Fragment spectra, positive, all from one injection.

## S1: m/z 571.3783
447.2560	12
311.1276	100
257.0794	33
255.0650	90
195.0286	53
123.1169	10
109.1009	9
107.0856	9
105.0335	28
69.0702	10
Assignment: Ion formula C38H51O4+; adduct and structure open. (p = 0.99). Eluted at 9.1 min.
Assigned peaks: m/z 69.0702 C5H9+ | m/z 105.0335 C7H5O+ | m/z 107.0856 C8H11+ | m/z 109.1009 C8H13+ | m/z 123.1169 C9H15+ | m/z 255.0650 C15H11O4+ | m/z 311.1276 C19H19O4+

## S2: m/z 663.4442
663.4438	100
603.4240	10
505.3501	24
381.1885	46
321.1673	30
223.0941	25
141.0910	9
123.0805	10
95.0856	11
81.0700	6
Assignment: Likely formula C36H64O9 ([M+Na]+, ion C36H64NaO9+). Likely class: Fatty Acyls. (p = 0.98). Eluted at 9.2 min.
Assigned peaks: m/z 81.0700 C6H9+ | m/z 95.0856 C7H11+ | m/z 123.0805 C8H11O+ | m/z 141.0910 C8H13O2+ | m/z 223.0941 C10H16NaO4+ | m/z 321.1673 C16H26NaO5+ | m/z 381.1885 C18H30NaO7+ | m/z 505.3501 C28H50NaO6+ | m/z 603.4240 C34H60NaO7+ loss of C2H4O2 | m/z 663.4438 C36H64NaO9+ (precursor)

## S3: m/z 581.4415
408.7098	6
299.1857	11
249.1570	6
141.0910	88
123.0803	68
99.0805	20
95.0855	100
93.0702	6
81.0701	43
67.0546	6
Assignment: Best formula C34H60O7 as [M+H]+; not identified further. Eluted at 9.2 min.
Assigned peaks: m/z 67.0546 C5H7+ | m/z 81.0701 C6H9+ | m/z 93.0702 C7H9+ | m/z 95.0855 C7H11+ | m/z 99.0805 C6H11O+ | m/z 123.0803 C8H11O+ | m/z 141.0910 C8H13O2+ | m/z 299.1857 C16H27O5+

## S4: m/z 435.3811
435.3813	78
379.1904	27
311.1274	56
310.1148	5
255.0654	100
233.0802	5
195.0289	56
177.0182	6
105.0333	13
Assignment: Not annotated. Eluted at 9.2 min.

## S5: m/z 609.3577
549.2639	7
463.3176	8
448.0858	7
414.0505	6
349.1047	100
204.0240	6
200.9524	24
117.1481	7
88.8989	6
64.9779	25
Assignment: Unassigned. Eluted at 9.2 min.

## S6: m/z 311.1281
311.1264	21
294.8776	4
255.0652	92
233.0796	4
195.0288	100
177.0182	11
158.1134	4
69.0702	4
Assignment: Not annotated. Eluted at 9.5 min.

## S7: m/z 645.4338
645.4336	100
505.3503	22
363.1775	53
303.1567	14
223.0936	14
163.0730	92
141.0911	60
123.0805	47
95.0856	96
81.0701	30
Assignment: Likely formula C36H62O8 ([M+Na]+, ion C36H62NaO8+). (p = 0.98). Eluted at 9.5 min.
Assigned peaks: m/z 81.0701 C6H9+ | m/z 95.0856 C7H11+ | m/z 123.0805 C8H11O+ | m/z 141.0911 C8H13O2+ | m/z 163.0730 C8H12NaO2+ | m/z 223.0936 C10H16NaO4+ | m/z 303.1567 C16H24NaO4+ | m/z 363.1775 C18H28NaO6+ | m/z 505.3503 C28H50NaO6+ | m/z 645.4336 C36H62NaO8+ (precursor)

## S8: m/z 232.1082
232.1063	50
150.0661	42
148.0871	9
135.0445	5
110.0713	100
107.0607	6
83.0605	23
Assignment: Unassigned. Eluted at 9.5 min.

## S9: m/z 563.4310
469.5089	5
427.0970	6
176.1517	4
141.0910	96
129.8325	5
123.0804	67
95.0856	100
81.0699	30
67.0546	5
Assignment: Level 4: C34H58O6 | [M+H]+. Eluted at 9.6 min.
Assigned peaks: m/z 67.0546 C5H7+ | m/z 81.0699 C6H9+ | m/z 95.0856 C7H11+ | m/z 123.0804 C8H11O+ | m/z 141.0910 C8H13O2+

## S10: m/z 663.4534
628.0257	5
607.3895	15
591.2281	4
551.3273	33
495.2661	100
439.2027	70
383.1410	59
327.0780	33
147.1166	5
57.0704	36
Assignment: No annotation. Eluted at 10.6 min.

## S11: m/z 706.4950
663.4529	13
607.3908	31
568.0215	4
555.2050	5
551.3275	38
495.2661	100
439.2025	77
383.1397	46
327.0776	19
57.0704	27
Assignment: Unknown. Eluted at 10.6 min.

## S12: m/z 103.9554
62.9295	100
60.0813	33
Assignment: Unassigned. Eluted at 10.6 min.

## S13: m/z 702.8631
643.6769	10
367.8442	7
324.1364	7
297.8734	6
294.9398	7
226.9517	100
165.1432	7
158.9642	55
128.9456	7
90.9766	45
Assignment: No annotation. Eluted at 11.6 min.

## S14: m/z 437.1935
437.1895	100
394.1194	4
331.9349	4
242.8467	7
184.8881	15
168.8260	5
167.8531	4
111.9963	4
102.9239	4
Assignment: Not annotated. Eluted at 11.8 min.

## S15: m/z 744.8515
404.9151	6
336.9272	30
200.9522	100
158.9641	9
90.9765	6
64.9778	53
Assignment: Unassigned. Eluted at 11.9 min.

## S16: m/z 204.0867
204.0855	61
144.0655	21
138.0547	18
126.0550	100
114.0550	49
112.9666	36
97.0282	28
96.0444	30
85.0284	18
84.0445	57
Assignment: Ion formula C8H14NO5+; adduct and structure open. Likely class: Organooxygen compounds. (p = 1.00). Eluted at 12.0 min.
Assigned peaks: m/z 84.0445 C4H6NO+ | m/z 85.0284 C4H5O2+ | m/z 96.0444 C5H6NO+ | m/z 97.0282 C5H5O2+ | m/z 114.0550 C5H8NO2+ loss of C3H6O3 | m/z 126.0550 C6H8NO2+ loss of C2H6O3 | m/z 138.0547 C7H8NO2+ loss of CH6O3 | m/z 144.0655 C6H10NO3+ loss of C2H4O2 | m/z 204.0855 C8H14NO5+ (precursor)

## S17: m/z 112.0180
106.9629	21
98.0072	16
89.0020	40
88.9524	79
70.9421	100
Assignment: Unassigned. Eluted at 12.0 min.

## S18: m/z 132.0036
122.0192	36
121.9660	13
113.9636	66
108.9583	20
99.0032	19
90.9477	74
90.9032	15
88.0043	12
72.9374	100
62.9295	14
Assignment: Not annotated. Eluted at 12.1 min.

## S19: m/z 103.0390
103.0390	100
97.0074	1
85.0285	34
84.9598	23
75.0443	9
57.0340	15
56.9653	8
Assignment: Likely formula C4H6O3 ([M+H]+, ion C4H7O3+). (p = 0.98). Eluted at 12.3 min.
Assigned peaks: m/z 57.0340 C3H5O+ loss of CH2O2 | m/z 75.0443 C3H7O2+ loss of CO | m/z 85.0285 C4H5O2+ loss of H2O | m/z 103.0390 C4H7O3+ (precursor)
Possible structures for C4H6O3 [M+H]+ (probability): Acetoacetic acid, CC(=O)CC(=O)O (0.08) | O=C1CC(O)CO1 (0.06) | 3,4-dihydroxybut-3-en-2-one, CC(=O)C(O)=CO (0.05) | none of these (0.81)

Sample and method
Source given for the study: environmental samples
Instrument: Q Exactive
Method: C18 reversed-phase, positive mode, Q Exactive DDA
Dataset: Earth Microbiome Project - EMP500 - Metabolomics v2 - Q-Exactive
